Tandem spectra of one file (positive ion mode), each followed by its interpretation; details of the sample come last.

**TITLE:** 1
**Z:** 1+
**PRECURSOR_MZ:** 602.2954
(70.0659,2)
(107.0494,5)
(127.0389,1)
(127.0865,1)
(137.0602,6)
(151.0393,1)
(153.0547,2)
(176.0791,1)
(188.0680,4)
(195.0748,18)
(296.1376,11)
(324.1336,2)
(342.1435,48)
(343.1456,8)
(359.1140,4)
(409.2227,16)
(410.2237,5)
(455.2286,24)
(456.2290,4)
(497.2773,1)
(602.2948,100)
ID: Likely formula C31H41N5O6 ([M+Na]+, ion C31H41N5NaO6+). Class: Polypeptides. tR 13.5 min.
Peak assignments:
- 602.2948 C31H41N5NaO6+ precursor
- 455.2286 C22H32N4NaO5+
- 409.2227 C21H30N4NaO3+
- 359.1140 C18H16N4NaO3+
- 195.0748 C7H12N2NaO3+
- 188.0680 C6H10N3O4+
- 137.0602 C8H9O2+
- 107.0494 C7H7O+

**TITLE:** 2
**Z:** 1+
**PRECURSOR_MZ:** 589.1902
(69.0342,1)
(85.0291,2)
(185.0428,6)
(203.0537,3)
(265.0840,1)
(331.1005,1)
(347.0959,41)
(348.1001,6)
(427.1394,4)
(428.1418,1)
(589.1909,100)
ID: Likely formula C27H34O13 ([M+Na]+, ion C27H34NaO13+). tR 13.6 min.
Peak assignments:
- 589.1909 C27H34NaO13+ precursor
- 427.1394 C21H24NaO8+
- 347.0959 C12H20NaO10+
- 203.0537 C6H12NaO6+
- 185.0428 C6H10NaO5+
- 85.0291 C4H5O2+

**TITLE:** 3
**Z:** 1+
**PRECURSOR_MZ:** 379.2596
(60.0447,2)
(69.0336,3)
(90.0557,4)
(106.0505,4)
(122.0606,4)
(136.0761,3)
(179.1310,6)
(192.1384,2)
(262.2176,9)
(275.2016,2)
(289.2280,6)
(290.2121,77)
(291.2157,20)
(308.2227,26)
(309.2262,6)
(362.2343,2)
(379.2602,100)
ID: Likely formula C21H34N2O4 ([M+H]+, ion C21H35N2O4+). tR 13.2 min.
Peak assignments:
- 379.2602 C21H35N2O4+ precursor
- 308.2227 C18H30NO3+ loss of C3H5NO
- 290.2121 C18H28NO2+ loss of C3H7NO2
- 289.2280 C18H29N2O+ loss of C3H6O3
- 262.2176 C17H28NO+
- 122.0606 C7H8NO+
- 106.0505 C3H8NO3+
- 90.0557 C3H8NO2+
- 69.0336 C4H5O+

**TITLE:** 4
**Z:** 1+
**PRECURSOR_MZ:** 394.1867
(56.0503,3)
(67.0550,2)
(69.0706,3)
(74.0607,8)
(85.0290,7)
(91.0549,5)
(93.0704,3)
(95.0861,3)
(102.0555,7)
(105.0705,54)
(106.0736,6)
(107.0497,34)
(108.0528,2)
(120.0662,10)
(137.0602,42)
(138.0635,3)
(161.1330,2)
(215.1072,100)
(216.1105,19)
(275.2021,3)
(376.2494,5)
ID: Likely formula C20H24O7 ([M+NH4]+, ion C20H28NO7+). Class: Stilbenes. tR 13.2 min.
Peak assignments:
- 215.1072 C14H15O2+
- 137.0602 C8H9O2+
- 107.0497 C7H7O+
- 105.0705 C8H9+
- 91.0549 C7H7+
- 85.0290 C4H5O2+
Possible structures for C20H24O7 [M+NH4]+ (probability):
- OCC1OC(Oc2cc(O)cc(CCc3ccccc3)c2)C(O)C(O)C1O (in silico), p=0.14
- OCC1OC(Oc2ccc(CCc3ccccc3)c(O)c2)C(O)C(O)C1O, p=0.03
- none of these, p=0.83

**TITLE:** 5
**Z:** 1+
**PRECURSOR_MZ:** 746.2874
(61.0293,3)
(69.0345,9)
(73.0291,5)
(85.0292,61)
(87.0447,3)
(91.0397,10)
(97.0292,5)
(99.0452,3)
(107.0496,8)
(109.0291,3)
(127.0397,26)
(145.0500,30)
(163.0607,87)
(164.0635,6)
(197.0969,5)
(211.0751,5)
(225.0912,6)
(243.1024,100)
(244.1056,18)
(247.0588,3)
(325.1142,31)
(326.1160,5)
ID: Likely formula C33H44O18 ([M+NH4]+, ion C33H48NO18+). Class: Stilbenes. tR 13.3 min.
Peak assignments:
- 325.1142 C12H21O10+
- 243.1024 C15H15O3+
- 225.0912 C15H13O2+
- 197.0969 C14H13O+
- 163.0607 C6H11O5+
- 145.0500 C6H9O4+
- 127.0397 C6H7O3+
- 107.0496 C7H7O+
- 97.0292 C5H5O2+
- 91.0397 C3H7O3+
- 85.0292 C4H5O2+
- 73.0291 C3H5O2+
- 69.0345 C4H5O+

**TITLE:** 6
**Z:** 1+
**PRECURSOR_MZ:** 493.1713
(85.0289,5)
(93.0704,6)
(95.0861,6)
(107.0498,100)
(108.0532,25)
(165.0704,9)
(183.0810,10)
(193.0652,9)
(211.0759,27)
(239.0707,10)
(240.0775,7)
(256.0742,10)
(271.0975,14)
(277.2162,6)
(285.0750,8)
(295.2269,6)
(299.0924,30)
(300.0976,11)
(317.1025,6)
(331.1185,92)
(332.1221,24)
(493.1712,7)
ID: Ion formula C24H29O11+; adduct and structure open. tR 13.1 min.
Peak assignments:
- 493.1712 C24H29O11+ precursor
- 331.1185 C18H19O6+
- 299.0924 C17H15O5+
- 271.0975 C16H15O4+
- 256.0742 C15H12O4+•
- 239.0707 C15H11O3+
- 211.0759 C14H11O2+
- 193.0652 C14H9O+
- 183.0810 C13H11O+
- 165.0704 C13H9+
- 107.0498 C7H7O+
- 95.0861 C7H11+
- 93.0704 C7H9+
- 85.0289 C4H5O2+

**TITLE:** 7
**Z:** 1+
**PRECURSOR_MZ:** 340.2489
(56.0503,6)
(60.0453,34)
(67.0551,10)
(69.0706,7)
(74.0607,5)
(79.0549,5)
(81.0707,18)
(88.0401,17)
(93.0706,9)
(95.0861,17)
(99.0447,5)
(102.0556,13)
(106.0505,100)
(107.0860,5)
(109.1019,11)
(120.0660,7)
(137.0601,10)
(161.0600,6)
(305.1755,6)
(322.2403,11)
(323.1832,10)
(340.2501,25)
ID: Ion formula C19H34NO4+; adduct and structure open. Class: Carboxylic acids and derivatives. tR 13.5 min.
Peak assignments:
- 340.2501 C19H34NO4+ precursor
- 161.0600 C10H9O2+
- 137.0601 C8H9O2+
- 120.0660 C4H10NO3+
- 109.1019 C8H13+
- 107.0860 C8H11+
- 106.0505 C3H8NO3+
- 102.0556 C4H8NO2+
- 99.0447 C5H7O2+
- 95.0861 C7H11+
- 93.0706 C7H9+
- 88.0401 C3H6NO2+
- 81.0707 C6H9+
- 79.0549 C6H7+
- 74.0607 C3H8NO+
- 69.0706 C5H9+
- 67.0551 C5H7+
- 60.0453 C2H6NO+
- 56.0503 C3H6N+

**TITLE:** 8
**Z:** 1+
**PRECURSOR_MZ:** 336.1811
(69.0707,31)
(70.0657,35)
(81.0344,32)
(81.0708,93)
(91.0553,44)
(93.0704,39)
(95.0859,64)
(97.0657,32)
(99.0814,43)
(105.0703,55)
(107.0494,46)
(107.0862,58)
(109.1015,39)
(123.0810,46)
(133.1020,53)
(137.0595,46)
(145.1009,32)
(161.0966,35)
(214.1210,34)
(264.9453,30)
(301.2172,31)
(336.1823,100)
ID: Ion formula C18H26NO5+; adduct and structure open. tR 13.3 min.
Peak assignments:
- 336.1823 C18H26NO5+ precursor
- 161.0966 C11H13O+
- 137.0595 C8H9O2+
- 133.1020 C10H13+
- 123.0810 C8H11O+
- 109.1015 C8H13+
- 107.0862 C8H11+
- 107.0494 C7H7O+
- 105.0703 C8H9+
- 99.0814 C6H11O+
- 97.0657 C6H9O+
- 95.0859 C7H11+
- 93.0704 C7H9+
- 91.0553 C7H7+
- 81.0708 C6H9+
- 81.0344 C5H5O+
- 70.0657 C4H8N+
- 69.0707 C5H9+
Possible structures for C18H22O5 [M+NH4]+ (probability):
- Zearalenone, CC1CCCC(=O)CCCC=Cc2cc(O)cc(O)c2C(=O)O1, p=0.27
- CC1CC=CCCC=CC(O)Cc2cc(O)cc(O)c2C(=O)O1, p=0.04
- none of these, p=0.69

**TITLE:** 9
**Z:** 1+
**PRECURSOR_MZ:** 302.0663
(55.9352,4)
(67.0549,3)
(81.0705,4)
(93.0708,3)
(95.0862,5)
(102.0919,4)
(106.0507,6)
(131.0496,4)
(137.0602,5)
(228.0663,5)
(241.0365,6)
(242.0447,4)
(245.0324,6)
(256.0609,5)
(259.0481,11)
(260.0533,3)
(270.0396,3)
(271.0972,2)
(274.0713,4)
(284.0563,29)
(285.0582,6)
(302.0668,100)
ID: Likely formula C15H11NO6 ([M+H]+, ion C15H12NO6+). tR 13.2 min.
Peak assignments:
- 302.0668 C15H12NO6+ precursor
- 284.0563 C15H10NO5+ loss of H2O
- 259.0481 C13H9NO5+•
- 256.0609 C14H10NO4+ loss of CH2O2
- 245.0324 C12H7NO5+•
- 228.0663 C13H10NO3+ loss of C2H2O3
- 131.0496 C9H7O+
- 67.0549 C5H7+

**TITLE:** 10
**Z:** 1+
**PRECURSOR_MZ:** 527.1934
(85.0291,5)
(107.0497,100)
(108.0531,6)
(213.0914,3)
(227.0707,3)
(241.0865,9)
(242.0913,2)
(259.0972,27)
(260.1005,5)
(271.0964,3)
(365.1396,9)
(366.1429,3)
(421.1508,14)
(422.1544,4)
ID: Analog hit: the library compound | COc1ccc(CCC(=O)c2c(O)cc(O)cc2OC2OC(CO)C(O)C(O)C2O)cc1 | [M+H]+ | delta +76.0313 | +C6H4. That gives C28H30O10 ([M+H]+). The formula is firmer than the structure. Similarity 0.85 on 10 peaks. tR 13.4 min.
Peak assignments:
- 365.1396 C22H21O5+
- 259.0972 C15H15O4+
- 241.0865 C15H13O3+
- 213.0914 C14H13O2+
- 107.0497 C7H7O+
- 85.0291 C4H5O2+

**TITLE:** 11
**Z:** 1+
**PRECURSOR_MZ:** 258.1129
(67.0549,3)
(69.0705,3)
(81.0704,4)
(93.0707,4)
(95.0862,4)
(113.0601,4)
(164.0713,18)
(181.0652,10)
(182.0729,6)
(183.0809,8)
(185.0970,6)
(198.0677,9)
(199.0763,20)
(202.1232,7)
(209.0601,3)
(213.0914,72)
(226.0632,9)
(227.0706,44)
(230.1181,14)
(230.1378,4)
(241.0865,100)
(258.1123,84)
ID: Ion formula C15H16NO3+; adduct and structure open. tR 13.4 min.
Peak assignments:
- 258.1123 C15H16NO3+ precursor
- 241.0865 C15H13O3+ loss of NH3
- 230.1181 C14H16NO2+ loss of CO
- 227.0706 C14H11O3+ loss of CH5N
- 213.0914 C14H13O2+ loss of CH3NO
- 202.1232 C13H16NO+ loss of C2O2
- 199.0763 C13H11O2+ loss of C2H5NO
- 185.0970 C13H13O+ loss of C2H3NO2
- 183.0809 C13H11O+ loss of C2H5NO2
- 181.0652 C13H9O+ loss of C2H7NO2
- 164.0713 C9H10NO2+ loss of C6H6O

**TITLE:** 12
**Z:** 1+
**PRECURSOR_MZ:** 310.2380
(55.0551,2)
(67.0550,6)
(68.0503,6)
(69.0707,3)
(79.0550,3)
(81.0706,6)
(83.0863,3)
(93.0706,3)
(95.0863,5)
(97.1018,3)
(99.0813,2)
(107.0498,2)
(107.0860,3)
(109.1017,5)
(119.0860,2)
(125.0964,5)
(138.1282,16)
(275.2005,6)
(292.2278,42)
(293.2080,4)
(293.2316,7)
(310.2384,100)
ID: Ion formula C18H32NO3+; adduct and structure open. tR 13.5 min.
Peak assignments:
- 310.2384 C18H32NO3+ precursor
- 292.2278 C18H30NO2+ loss of H2O
- 138.1282 C9H16N+
- 125.0964 C8H13O+
- 119.0860 C9H11+
- 109.1017 C8H13+
- 107.0860 C8H11+
- 107.0498 C7H7O+
- 99.0813 C6H11O+
- 97.1018 C7H13+
- 95.0863 C7H11+
- 93.0706 C7H9+
- 83.0863 C6H11+
- 81.0706 C6H9+
- 79.0550 C6H7+
- 69.0707 C5H9+
- 68.0503 C4H6N+
- 67.0550 C5H7+
- 55.0551 C4H7+

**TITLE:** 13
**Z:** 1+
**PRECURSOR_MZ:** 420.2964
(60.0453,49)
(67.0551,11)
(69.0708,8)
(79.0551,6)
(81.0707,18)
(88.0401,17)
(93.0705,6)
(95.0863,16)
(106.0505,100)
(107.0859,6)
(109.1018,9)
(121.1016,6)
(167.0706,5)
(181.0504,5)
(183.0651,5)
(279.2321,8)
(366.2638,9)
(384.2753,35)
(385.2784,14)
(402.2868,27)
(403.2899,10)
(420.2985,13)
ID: Likely formula C21H41NO7 ([M+H]+, ion C21H42NO7+). tR 13.2 min.
Peak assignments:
- 420.2985 C21H42NO7+ precursor
- 402.2868 C21H40NO6+ loss of H2O
- 384.2753 C21H38NO5+ loss of 2 H2O
- 183.0651 C9H11O4+
- 181.0504 C9H9O4+
- 167.0706 C9H11O3+
- 121.1016 C9H13+
- 109.1018 C8H13+
- 107.0859 C8H11+
- 106.0505 C3H8NO3+
- 95.0863 C7H11+
- 93.0705 C7H9+
- 88.0401 C3H6NO2+
- 81.0707 C6H9+
- 79.0551 C6H7+
- 69.0708 C5H9+
- 67.0551 C5H7+
- 60.0453 C2H6NO+

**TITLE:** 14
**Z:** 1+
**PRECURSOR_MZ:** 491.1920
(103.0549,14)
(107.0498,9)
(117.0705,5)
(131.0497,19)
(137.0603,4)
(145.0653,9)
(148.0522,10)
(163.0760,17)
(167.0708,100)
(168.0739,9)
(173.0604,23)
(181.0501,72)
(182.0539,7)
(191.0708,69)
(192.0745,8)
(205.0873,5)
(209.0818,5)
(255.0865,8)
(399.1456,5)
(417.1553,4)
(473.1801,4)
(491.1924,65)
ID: Ion formula C25H31O10+; adduct and structure open. tR 13.6 min.
Peak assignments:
- 491.1924 C25H31O10+ precursor
- 417.1553 C22H25O8+ loss of C3H6O2
- 399.1456 C22H23O7+ loss of C3H8O3
- 209.0818 C11H13O4+
- 205.0873 C12H13O3+
- 191.0708 C11H11O3+
- 181.0501 C9H9O4+
- 173.0604 C11H9O2+
- 167.0708 C9H11O3+
- 163.0760 C10H11O2+
- 145.0653 C10H9O+
- 131.0497 C9H7O+
- 117.0705 C9H9+
- 107.0498 C7H7O+
- 103.0549 C8H7+

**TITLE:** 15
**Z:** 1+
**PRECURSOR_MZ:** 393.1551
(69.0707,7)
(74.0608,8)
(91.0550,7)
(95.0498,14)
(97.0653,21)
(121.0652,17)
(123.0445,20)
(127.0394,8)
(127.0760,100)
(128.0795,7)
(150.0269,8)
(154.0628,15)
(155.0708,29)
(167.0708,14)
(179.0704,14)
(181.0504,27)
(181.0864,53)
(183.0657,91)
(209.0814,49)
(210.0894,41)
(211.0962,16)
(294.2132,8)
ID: Likely formula C20H24O8 ([M+H]+, ion C20H25O8+). tR 13.4 min.
Peak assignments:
- 210.0894 C11H14O4+•
- 209.0814 C11H13O4+
- 183.0657 C9H11O4+
- 181.0864 C10H13O3+
- 181.0504 C9H9O4+
- 179.0704 C10H11O3+
- 167.0708 C9H11O3+
- 155.0708 C8H11O3+
- 154.0628 C8H10O3+•
- 127.0760 C7H11O2+
- 127.0394 C6H7O3+
- 123.0445 C7H7O2+
- 121.0652 C8H9O+
- 97.0653 C6H9O+
- 95.0498 C6H7O+
- 91.0550 C7H7+
- 69.0707 C5H9+

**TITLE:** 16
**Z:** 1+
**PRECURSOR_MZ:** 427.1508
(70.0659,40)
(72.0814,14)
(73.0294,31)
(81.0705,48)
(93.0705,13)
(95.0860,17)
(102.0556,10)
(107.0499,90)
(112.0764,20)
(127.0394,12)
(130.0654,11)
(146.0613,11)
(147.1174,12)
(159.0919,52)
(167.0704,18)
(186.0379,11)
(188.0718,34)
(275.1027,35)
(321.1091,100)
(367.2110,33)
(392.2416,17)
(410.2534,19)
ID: Likely formula C22H22N2O7 ([M+H]+, ion C22H23N2O7+). Class: Carboxylic acids and derivatives. tR 13.3 min.
Peak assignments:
- 321.1091 C15H17N2O6+
- 188.0718 C11H10NO2+
- 167.0704 C9H11O3+
- 159.0919 C10H11N2+
- 147.1174 C11H15+
- 146.0613 C9H8NO+
- 130.0654 C9H8N+
- 127.0394 C6H7O3+
- 112.0764 C6H10NO+
- 107.0499 C7H7O+
- 102.0556 C4H8NO2+
- 95.0860 C7H11+
- 93.0705 C7H9+
- 81.0705 C6H9+
- 73.0294 C3H5O2+
- 72.0814 C4H10N+
- 70.0659 C4H8N+

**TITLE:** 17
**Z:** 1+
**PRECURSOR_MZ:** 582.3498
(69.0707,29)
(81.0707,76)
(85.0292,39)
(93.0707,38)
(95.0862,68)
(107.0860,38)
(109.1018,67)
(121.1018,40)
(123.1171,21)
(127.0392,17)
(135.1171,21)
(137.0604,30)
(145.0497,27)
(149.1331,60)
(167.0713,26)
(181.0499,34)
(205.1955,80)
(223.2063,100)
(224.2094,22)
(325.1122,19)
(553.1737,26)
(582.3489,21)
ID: Likely formula C27H48O12 ([M+NH4]+, ion C27H52NO12+). tR 13.3 min.
Peak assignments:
- 582.3489 C27H52NO12+ precursor
- 223.2063 C15H27O+
- 205.1955 C15H25+
- 181.0499 C9H9O4+
- 167.0713 C9H11O3+
- 149.1331 C11H17+
- 145.0497 C6H9O4+
- 137.0604 C8H9O2+
- 135.1171 C10H15+
- 127.0392 C6H7O3+
- 123.1171 C9H15+
- 121.1018 C9H13+
- 109.1018 C8H13+
- 107.0860 C8H11+
- 95.0862 C7H11+
- 93.0707 C7H9+
- 85.0292 C4H5O2+
- 81.0707 C6H9+
- 69.0707 C5H9+

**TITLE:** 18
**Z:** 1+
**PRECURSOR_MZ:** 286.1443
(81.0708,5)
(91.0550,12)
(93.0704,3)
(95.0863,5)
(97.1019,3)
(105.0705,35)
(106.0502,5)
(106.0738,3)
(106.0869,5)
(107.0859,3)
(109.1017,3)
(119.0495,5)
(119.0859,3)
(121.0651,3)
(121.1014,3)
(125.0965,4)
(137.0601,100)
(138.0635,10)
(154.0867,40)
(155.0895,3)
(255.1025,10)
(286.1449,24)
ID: Likely formula C17H19NO3 ([M+H]+, ion C17H20NO3+). Class: Phenols. tR 13.3 min.
Peak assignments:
- 286.1449 C17H20NO3+ precursor
- 255.1025 C16H15O3+ loss of CH5N
- 154.0867 C8H12NO2+
- 137.0601 C8H9O2+
- 119.0495 C8H7O+
- 106.0869 C4H12NO2+
- 106.0502 C3H8NO3+
- 105.0705 C8H9+
- 95.0863 C7H11+
- 91.0550 C7H7+
- 81.0708 C6H9+
Possible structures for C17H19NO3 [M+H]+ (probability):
- N-[2-(3,4-dihydroxyphenyl)ethyl]-3-phenylpropanamide, O=C(CCc1ccccc1)NCCc1ccc(O)c(O)c1, p=0.24
- none of these, p=0.76

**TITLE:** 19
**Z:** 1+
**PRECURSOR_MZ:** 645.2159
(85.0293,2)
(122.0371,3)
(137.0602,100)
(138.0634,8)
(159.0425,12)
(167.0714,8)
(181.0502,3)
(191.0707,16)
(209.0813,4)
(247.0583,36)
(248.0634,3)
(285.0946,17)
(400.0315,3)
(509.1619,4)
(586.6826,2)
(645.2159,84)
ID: Likely formula C30H38O14 ([M+Na]+, ion C30H38NaO14+). tR 13.5 min.
Peak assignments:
- 645.2159 C30H38NaO14+ precursor
- 247.0583 C11H12NaO5+
- 191.0707 C11H11O3+
- 167.0714 C9H11O3+
- 159.0425 C8H8NaO2+
- 137.0602 C8H9O2+

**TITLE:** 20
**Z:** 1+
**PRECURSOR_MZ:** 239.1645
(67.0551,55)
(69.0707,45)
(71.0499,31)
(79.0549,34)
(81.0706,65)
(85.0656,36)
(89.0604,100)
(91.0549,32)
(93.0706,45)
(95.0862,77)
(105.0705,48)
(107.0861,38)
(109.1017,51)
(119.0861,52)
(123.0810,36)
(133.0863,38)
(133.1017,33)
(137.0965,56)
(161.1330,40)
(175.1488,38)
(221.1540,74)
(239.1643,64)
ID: Level 3: related to the [M+H]+ ion of 1-methyl-4-(6-methylhept-5-en-2-yl)-2,3-dioxabicyclo[2.2.2]oct-5-ene, CC(C)=CCCC(C)C12C=CC(C)(CC1)OO2, with +O -CH2 (+1.9793 Da). Likely C14H22O3, observed as [M+H]+. The formula is firmer than the structure. tR 13.6 min.
Peak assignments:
- 239.1643 C14H23O3+ precursor
- 221.1540 C14H21O2+ loss of H2O
- 175.1488 C13H19+ loss of CH2O2 + H2O
- 161.1330 C12H17+ loss of C2H6O3
- 137.0965 C9H13O+
- 133.1017 C10H13+
- 123.0810 C8H11O+
- 119.0861 C9H11+
- 109.1017 C8H13+
- 107.0861 C8H11+
- 105.0705 C8H9+
- 95.0862 C7H11+
- 93.0706 C7H9+
- 91.0549 C7H7+
- 85.0656 C5H9O+
- 81.0706 C6H9+
- 79.0549 C6H7+
- 71.0499 C4H7O+
- 69.0707 C5H9+
- 67.0551 C5H7+

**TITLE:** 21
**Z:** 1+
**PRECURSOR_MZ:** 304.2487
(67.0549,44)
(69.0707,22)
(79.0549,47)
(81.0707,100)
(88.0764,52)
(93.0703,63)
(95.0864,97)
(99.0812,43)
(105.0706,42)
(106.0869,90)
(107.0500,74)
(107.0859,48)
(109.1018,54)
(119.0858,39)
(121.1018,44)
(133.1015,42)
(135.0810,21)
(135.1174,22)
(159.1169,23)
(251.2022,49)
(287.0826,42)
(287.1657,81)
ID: Ion formula C16H34NO4+; adduct and structure open. tR 13.3 min.
Peak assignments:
- 251.2022 C16H27O2+ loss of 2 H2O + NH3
- 159.1169 C12H15+
- 135.1174 C10H15+
- 135.0810 C9H11O+
- 133.1015 C10H13+
- 121.1018 C9H13+
- 119.0858 C9H11+
- 109.1018 C8H13+
- 107.0859 C8H11+
- 107.0500 C7H7O+
- 106.0869 C4H12NO2+
- 105.0706 C8H9+
- 99.0812 C6H11O+
- 95.0864 C7H11+
- 93.0703 C7H9+
- 88.0764 C4H10NO+
- 81.0707 C6H9+
- 79.0549 C6H7+
- 69.0707 C5H9+
- 67.0549 C5H7+

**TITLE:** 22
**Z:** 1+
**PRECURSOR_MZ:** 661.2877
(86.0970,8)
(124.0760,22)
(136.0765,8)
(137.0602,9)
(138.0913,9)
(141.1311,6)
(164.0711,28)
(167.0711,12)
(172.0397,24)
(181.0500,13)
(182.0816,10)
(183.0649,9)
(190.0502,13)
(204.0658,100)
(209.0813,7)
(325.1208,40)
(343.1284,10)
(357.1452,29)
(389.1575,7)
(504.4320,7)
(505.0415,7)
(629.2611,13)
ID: Likely formula C35H40N4O9 ([M+H]+, ion C35H41N4O9+). Class: Tetrapyrroles and derivatives. tR 13.1 min.
Peak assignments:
- 389.1575 C16H25N2O9+
- 357.1452 C19H21N2O5+
- 343.1284 C15H21NO8+•
- 325.1208 C18H17N2O4+
- 209.0813 C11H13O4+
- 204.0658 C11H10NO3+
- 190.0502 C10H8NO3+
- 182.0816 C9H12NO3+
- 181.0500 C9H9O4+
- 172.0397 C10H6NO2+
- 167.0711 C9H11O3+
- 164.0711 C9H10NO2+
- 138.0913 C8H12NO+
- 137.0602 C8H9O2+
- 136.0765 C8H10NO+
- 124.0760 C7H10NO+
- 86.0970 C5H12N+

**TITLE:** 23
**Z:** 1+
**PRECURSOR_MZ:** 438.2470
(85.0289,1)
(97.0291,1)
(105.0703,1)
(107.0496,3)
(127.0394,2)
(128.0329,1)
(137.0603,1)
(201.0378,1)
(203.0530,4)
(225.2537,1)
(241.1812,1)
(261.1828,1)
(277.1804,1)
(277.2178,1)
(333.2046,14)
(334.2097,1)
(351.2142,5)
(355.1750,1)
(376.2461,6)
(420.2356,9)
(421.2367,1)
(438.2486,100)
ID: Likely formula C21H37NO7 ([M+Na]+, ion C21H37NNaO7+). tR 13.2 min.
Peak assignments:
- 438.2486 C21H37NNaO7+ precursor
- 355.1750 C16H28NaO7+ loss of C5H9N
- 333.2046 C18H30NaO4+
- 277.2178 C18H29O2+
- 277.1804 C17H25O3+
- 241.1812 C14H25O3+
- 203.0530 C6H12NaO6+
- 201.0378 C6H10NaO6+
- 137.0603 C8H9O2+
- 128.0329 C3H7NNaO3+
- 127.0394 C6H7O3+
- 107.0496 C7H7O+
- 105.0703 C8H9+
- 97.0291 C5H5O2+
- 85.0289 C4H5O2+

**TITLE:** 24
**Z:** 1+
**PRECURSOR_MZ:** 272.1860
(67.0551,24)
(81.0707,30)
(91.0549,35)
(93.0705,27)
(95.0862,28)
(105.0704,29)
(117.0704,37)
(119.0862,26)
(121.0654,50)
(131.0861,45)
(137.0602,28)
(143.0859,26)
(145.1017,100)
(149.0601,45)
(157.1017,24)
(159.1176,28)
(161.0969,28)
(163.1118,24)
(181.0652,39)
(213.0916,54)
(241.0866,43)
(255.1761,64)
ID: Likely formula C14H22O4 ([M+NH4]+, ion C14H26NO4+). tR 13.3 min.
Peak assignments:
- 163.1118 C11H15O+
- 161.0969 C11H13O+
- 159.1176 C12H15+
- 157.1017 C12H13+
- 149.0601 C9H9O2+
- 145.1017 C11H13+
- 143.0859 C11H11+
- 137.0602 C8H9O2+
- 131.0861 C10H11+
- 121.0654 C8H9O+
- 119.0862 C9H11+
- 117.0704 C9H9+
- 105.0704 C8H9+
- 95.0862 C7H11+
- 93.0705 C7H9+
- 91.0549 C7H7+
- 81.0707 C6H9+
- 67.0551 C5H7+

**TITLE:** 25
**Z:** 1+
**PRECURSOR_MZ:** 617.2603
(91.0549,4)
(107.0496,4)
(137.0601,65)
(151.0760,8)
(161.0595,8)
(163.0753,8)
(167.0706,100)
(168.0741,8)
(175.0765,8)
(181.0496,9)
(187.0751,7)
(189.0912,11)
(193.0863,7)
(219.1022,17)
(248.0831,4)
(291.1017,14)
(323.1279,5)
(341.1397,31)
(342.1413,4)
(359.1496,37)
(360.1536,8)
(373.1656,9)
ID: Ion formula C32H41O12+; adduct and structure open. tR 13.4 min.
Peak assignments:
- 373.1656 C21H25O6+
- 359.1496 C20H23O6+
- 341.1397 C20H21O5+
- 219.1022 C13H15O3+
- 193.0863 C11H13O3+
- 189.0912 C12H13O2+
- 181.0496 C9H9O4+
- 175.0765 C11H11O2+
- 167.0706 C9H11O3+
- 163.0753 C10H11O2+
- 161.0595 C10H9O2+
- 151.0760 C9H11O2+
- 137.0601 C8H9O2+
- 107.0496 C7H7O+
- 91.0549 C7H7+

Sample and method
Sample origin: Cyrtopodium glutiniferum
Instrument: Q Exactive Plus
Preparation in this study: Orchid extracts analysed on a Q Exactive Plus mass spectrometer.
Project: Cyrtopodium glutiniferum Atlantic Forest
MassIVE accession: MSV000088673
